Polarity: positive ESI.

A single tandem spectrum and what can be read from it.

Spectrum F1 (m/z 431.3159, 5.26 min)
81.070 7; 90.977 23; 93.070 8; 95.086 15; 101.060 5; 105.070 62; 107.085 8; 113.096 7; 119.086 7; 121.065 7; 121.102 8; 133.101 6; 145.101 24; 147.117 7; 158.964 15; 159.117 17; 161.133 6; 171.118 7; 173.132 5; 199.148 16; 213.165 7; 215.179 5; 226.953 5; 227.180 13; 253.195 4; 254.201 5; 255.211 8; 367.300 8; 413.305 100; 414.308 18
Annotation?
The ion is C27H43O4+.
Assigned peaks: 413.305 C27H41O3+ loss of H2O | 367.300 C26H39O+ loss of CH2O2 + H2O | 255.211 C19H27+ | 253.195 C19H25+ | 227.180 C17H23+ | 215.179 C16H23+ | 213.165 C16H21+ | 199.148 C15H19+ | 173.132 C13H17+ | 171.118 C13H15+ | 161.133 C12H17+ | 159.117 C12H15+ | 147.117 C11H15+ | 145.101 C11H13+ | 133.101 C10H13+ | 121.102 C9H13+ | 121.065 C8H9O+ | 119.086 C9H11+ | 113.096 C7H13O+ | 107.085 C8H11+ | 105.070 C8H9+ | 101.060 C5H9O2+ | 95.086 C7H11+ | 93.070 C7H9+ | 81.070 C6H9+
